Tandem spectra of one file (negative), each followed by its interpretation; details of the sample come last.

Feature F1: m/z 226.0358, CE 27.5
strong (>30%): 126.0196 [C5H4NO3-] 226.0357 [C9H8NO6- (precursor)]
medium (5-30%): 82.0298 [C4H4NO-]
weak (<5%): 59.0137 [C2H3O2-]
Call: Likely formula C9H9NO6 ([M-H]-, ion C9H8NO6-). (p = 0.83).

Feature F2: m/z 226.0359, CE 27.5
strong (>30%): 110.0247 [C5H4NO2-] 115.0035 [C4H3O4-] 182.0460 [C8H8NO4-] 226.0356 [C9H8NO6- (precursor)]
medium (5-30%): 67.0189 [C4H3O-] 71.0138 [C3H3O2-] 111.0087 [C5H3O3-] 164.0352 [C8H6NO3-] 168.0303 [C7H6NO4-] 208.0252 [C9H6NO5-]
Call: The ion is C9H8NO6-. (p = 1.00).

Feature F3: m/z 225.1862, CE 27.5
strong (>30%): 225.1862 [C14H25O2- (precursor)]
medium (5-30%): 59.0139 [C2H3O2-]
weak (<5%): 137.0238 156.0569 167.9634 185.0718 198.0784 207.1025 207.1758 [C14H23O-]
Call: Likely formula C14H26O2 ([M-H]-, ion C14H25O2-). (p = 0.97).

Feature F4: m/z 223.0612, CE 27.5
strong (>30%): 149.0244 [C8H5O3-] 164.0479 [C9H8O3-•] 208.0379 [C10H8O5-•] 223.0612 [C11H11O5- (precursor)]
medium (5-30%): 121.0294 [C7H5O2-] 135.0451 [C8H7O2-] 147.0451 152.0113 163.0400 [C9H7O3- coumarate] 179.0716 [C10H11O3-] 193.0142 [C9H5O5-]
Call: [M-H]-, C11H12O5, COc1cc(C=CC(=O)O)cc(OC)c1O, Sinapic acid [level 2]. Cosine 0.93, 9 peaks.

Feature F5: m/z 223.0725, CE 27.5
strong (>30%): 108.0455 [C6H6NO-] 152.0352 [C7H6NO3-]
medium (5-30%): 94.0298 [C5H4NO-] 164.0354 [C8H6NO3-] 223.0727 [C10H11N2O4- (precursor)]
Call: Likely formula C10H12N2O4 ([M-H]-, ion C10H11N2O4-). (p = 0.98).
Candidates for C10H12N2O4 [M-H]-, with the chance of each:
  CCNC(=O)Oc1cccc(NC(=O)O)c1 (in silico), p=12%
  (1-amino-1-oxopropan-2-yl) 6-methoxypyridine-3-carboxylate, COc1ccc(C(=O)OC(C)C(N)=O)cn1, p=4%
  none of these, p=84%

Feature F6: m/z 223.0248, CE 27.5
strong (>30%): 135.0453 [C8H7O2-] 179.0351 [C9H7O4-] 223.0250 [C10H7O6- (precursor)]
medium (5-30%): 123.0452 [C7H7O2-] 149.0243 [C8H5O3-] 151.0401 [C8H7O3-] 161.0245
Call: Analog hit: 5,7-dihydroxy-2H-chromen-2-one | O=c1ccc2c(O)cc(O)cc2o1 | [M-H]- | delta +46.0055 | +CH2O2. Ion C10H7O6-, neutral C10H8O6. The link is tentative. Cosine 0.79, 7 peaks.

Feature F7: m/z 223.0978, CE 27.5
strong (>30%): 164.0480 [C9H8O3-•] 179.1079 [C11H15O2-] 193.0146 208.0380 223.0976 [C12H15O4- (precursor)]
medium (5-30%): 59.0139 [C2H3O2-] 135.1179 [C10H15-] 149.0245 [C8H5O3-] 179.0713 [C10H11O3-]
weak (<5%): 135.0455 [C8H7O2-] 152.0116 163.0400 [C9H7O3-]
Call: The ion is C12H15O4-. (p = 0.99).

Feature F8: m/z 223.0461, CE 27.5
strong (>30%): 85.0295 [C4H5O2-] 111.0088 [C5H3O3-] 129.0194 [C5H5O4-] 205.0355 [C7H9O7-] 223.0449 [C7H11O8- (precursor)]
medium (5-30%): 57.0345 [C3H5O-] 59.0139 [C2H3O2-] 71.0138 [C3H3O2-] 75.0084 [C2H3O3-] 83.0136 [C4H3O2-] 87.0085 [C3H3O3-] 101.0245 [C4H5O3-] 147.0301 [C5H7O5-] 149.0245 164.0482 193.0143 208.0378
Call: Likely formula C7H12O8 ([M-H]-, ion C7H11O8-). Likely class: Organooxygen compounds. (p = 0.98).
Candidates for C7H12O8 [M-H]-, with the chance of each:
  2,3,5-trihydroxy-4-methoxyhexanedioic acid, COC(C(O)C(=O)O)C(O)C(O)C(=O)O, p=40%
  2,3,5,6-tetrahydroxyheptanedioic acid, O=C(O)C(O)C(O)CC(O)C(O)C(=O)O, p=5%
  2,3,4,5-tetrahydroxy-3-methylhexanedioic acid, CC(O)(C(O)C(=O)O)C(O)C(O)C(=O)O, p=4%
  2,3,4,5-tetrahydroxy-2-methylhexanedioic acid, CC(O)(C(=O)O)C(O)C(O)C(O)C(=O)O, p=3%
  none of these, p=48%

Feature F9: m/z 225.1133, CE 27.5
strong (>30%): 207.1029 [C12H15O3-] 225.1134 [C12H17O4- (precursor)]
medium (5-30%): 99.0085 137.0241 [C7H5O3-] 163.1126 [C11H15O-] 181.1236 [C11H17O2-]
weak (<5%): 97.0295 [C5H5O2-] 125.0971 [C8H13O-]
Call: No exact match. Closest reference: 5-(4-methyl-5-oxo-2H-furan-3-yl)pentanoic acid, CC1=C(CCCCC(=O)O)COC1=O ([M-H]- 197.0819), shifted by +28.0313 (+C2H4). So [M-H]- of C12H18O4. Treat the relationship as a lead only. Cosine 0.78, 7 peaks.

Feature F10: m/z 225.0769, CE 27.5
strong (>30%): 180.0429 [C9H8O4-•] 195.0663 [C10H11O4-] 210.0534 [C10H10O5-•] 225.0769 [C11H13O5- (precursor)]
medium (5-30%): 137.0244 [C7H5O3-] 165.0192 [C8H5O4-] 195.0300 [C9H7O5-]
Call: The ion is C11H13O5-. (p = 1.00).

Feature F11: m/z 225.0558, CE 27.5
strong (>30%): 225.0559 [C14H9O3- (precursor)]
medium (5-30%): 181.0661 [C13H9O-]
weak (<5%): 123.8777 181.1245 207.1029
Call: Likely formula C14H10O3 ([M-H]-, ion C14H9O3-). (p = 0.95).
Candidates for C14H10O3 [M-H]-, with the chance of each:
  2-benzoylbenzoic acid, O=C(O)c1ccccc1C(=O)c1ccccc1, p=10%
  Xanthene-9-carboxylic acid, O=C(O)C1c2ccccc2Oc2ccccc21, p=5%
  Benzoyl benzoate, O=C(OC(=O)c1ccccc1)c1ccccc1, p=5%
  none of these, p=80%

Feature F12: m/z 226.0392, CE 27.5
strong (>30%): 96.9600 [HO4S-] 226.0393 [C6H12NO6S- (precursor)]
medium (5-30%): 146.0823 [C6H12NO3-] 181.0176 [C5H9O5S-]
Call: Likely formula C6H13NO6S ([M-H]-, ion C6H12NO6S-). (p = 1.00).
Candidates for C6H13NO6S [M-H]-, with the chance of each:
  CC(C)(COS(=O)(=O)O)C(O)C(N)=O (in silico), p=15%
  none of these, p=85%

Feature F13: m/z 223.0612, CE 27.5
strong (>30%): 149.0244 [C8H5O3-] 164.0116 164.0479 [C9H8O3-•] 193.0143 [C9H5O5-] 208.0378 [C10H8O5-•] 223.0612 [C11H11O5- (precursor)]
medium (5-30%): 121.0293 [C7H5O2-] 135.0453 [C8H7O2-] 152.0115 [C7H4O4-•] 163.0401 [C9H7O3- coumarate] 169.0506 [C8H9O4-] 179.0353 179.0714 [C10H11O3-]
Call: C11H12O5, seen as [M-H]-. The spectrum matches Sinapic acid, COc1cc(C=CC(=O)O)cc(OC)c1O (MSI level 2).

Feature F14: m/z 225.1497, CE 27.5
strong (>30%): 225.1496 [C13H21O3- (precursor)]
medium (5-30%): 197.1553 [C12H21O2-] 207.1391 [C13H19O2-]
weak (<5%): 59.0137 [C2H3O2-] 60.0000 62.0876 137.0246 152.1680 169.1237 [C10H17O2-] 181.1228 [C11H17O2-] 181.1589 195.1384 [C12H19O2-] 199.7734 201.1529 207.1021 220.2799
Call: The ion is C13H21O3-. (p = 1.00).

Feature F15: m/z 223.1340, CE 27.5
strong (>30%): 223.1340 [C13H19O3- (precursor)]
medium (5-30%): 167.1077 [C10H15O2-] 179.1437 [C12H19O-] 195.1392 [C12H19O2-] 205.1235 [C13H17O2-] 208.0369
weak (<5%): 57.0343 [C3H5O-] 59.0138 [C2H3O2-] 69.0343 [C4H5O-] 71.0503 [C4H7O-] 109.0660 [C7H9O-] 149.0245 164.0490 179.1078 [C11H15O2-] 193.0145
Call: The ion is C13H19O3-. (p = 1.00).

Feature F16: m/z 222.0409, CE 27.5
strong (>30%): 207.0174 [C9H5NO5-•] 222.0409 [C10H8NO5- (precursor)]
medium (5-30%): 117.0347 [C8H5O-] 133.0295 [C8H5O2-]
weak (<5%): 179.0352 [C9H7O4-] 190.0150
Call: Likely formula C10H9NO5 ([M-H]-, ion C10H8NO5-). (p = 0.99).
Candidates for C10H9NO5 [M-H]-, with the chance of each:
  3-(4-hydroxy-3-methoxy-5-nitrophenyl)prop-2-enal, COc1cc(C=CC=O)cc([N+](=O)[O-])c1O, p=42%
  3-(4-hydroxy-3-methoxyphenyl)-2-nitroprop-2-enal, COc1cc(C=C(C=O)[N+](=O)[O-])ccc1O, p=16%
  3-(4-hydroxy-3-methoxy-2-nitrophenyl)prop-2-enal, COc1c(O)ccc(C=CC=O)c1[N+](=O)[O-], p=9%
  none of these, p=33%

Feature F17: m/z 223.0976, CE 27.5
strong (>30%): 179.1078 [C11H15O2-] 223.0977 [C12H15O4- (precursor)]
medium (5-30%): 59.0138 [C2H3O2-] 97.0294 [C5H5O2-] 110.0373 123.0450 [C7H7O2-] 135.1178 [C10H15-] 136.0531 [C8H8O2-•] 149.0244 [C8H5O3-] 149.0604 [C9H9O2-] 161.0973 [C11H13O-] 164.0480 193.0140 205.0874 [C12H13O3-] 208.0381
weak (<5%): 107.0865 [C8H11-]
Call: The ion is C12H15O4-. (p = 1.00).

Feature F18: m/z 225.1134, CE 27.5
strong (>30%): 207.1028 [C12H15O3-] 225.1133 [C12H17O4- (precursor)]
medium (5-30%): 163.1128 [C11H15O-] 181.1234 [C11H17O2-]
weak (<5%): 96.9598 97.0294 [C5H5O2-]
Call: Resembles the [M-H]- spectrum of 5-(4-methyl-5-oxo-2H-furan-3-yl)pentanoic acid (CC1=C(CCCCC(=O)O)COC1=O, m/z 197.0819); the precursor differs by +C2H4. Formula C12H18O4, [M-H]-. Treat the relationship as a lead only.

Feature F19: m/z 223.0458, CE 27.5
strong (>30%): 85.0294 [C4H5O2-]
medium (5-30%): 57.0345 [C3H5O-] 59.0138 [C2H3O2-] 71.0138 [C3H3O2-] 75.0086 [C2H3O3-] 83.0138 [C4H3O2-] 87.0086 [C3H3O3-] 89.0243 [C3H5O3-] 191.0199 [C6H7O7-] 223.0461 [C7H11O8- (precursor)]
weak (<5%): 72.9930 [C2HO3-]
Call: Likely formula C7H12O8 ([M-H]-, ion C7H11O8-). (p = 1.00).

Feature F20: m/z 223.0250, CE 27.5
strong (>30%): 135.0453 [C8H7O2-] 179.0351 [C9H7O4-] 223.0250 [C10H7O6- (precursor)]
medium (5-30%): 123.0452 [C7H7O2-] 149.0243 [C8H5O3-] 151.0400 [C8H7O3-] 161.0245
Call: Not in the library, but it fragments like 5,7-dihydroxy-2H-chromen-2-one (O=c1ccc2c(O)cc(O)cc2o1) offset by +46.0055 = +CH2O2. That gives C10H8O6 ([M-H]-). The link is tentative. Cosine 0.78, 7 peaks.

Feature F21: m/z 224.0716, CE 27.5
strong (>30%): 194.0612 [C13H8NO-] 196.0769 [C13H10NO-] 222.0561 224.0723 [C14H10NO2- (precursor)]
medium (5-30%): 108.0456 [C6H6NO-] 109.0489 134.0614 152.0352 192.0456 195.0689 [C13H9NO-•]
weak (<5%): 109.0414 150.0563 162.0204 178.0513 181.0533
Call: Likely formula C14H11NO2 ([M-H]-, ion C14H10NO2-). (p = 0.98).

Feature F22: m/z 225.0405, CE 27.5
strong (>30%): 123.0451 [C7H7O2-] 181.0507 [C9H9O4-]
medium (5-30%): 67.0189 [C4H3O-] 111.0086 [C5H3O3-] 122.0371 137.0608 [C8H9O2-] 166.0273
weak (<5%): 138.0321
Call: The ion is C10H9O6-. Likely class: Benzene and substituted derivatives. (p = 1.00).

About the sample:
Source given for the study: Coptis chinensis
Acquired on: Q Exactive
Project: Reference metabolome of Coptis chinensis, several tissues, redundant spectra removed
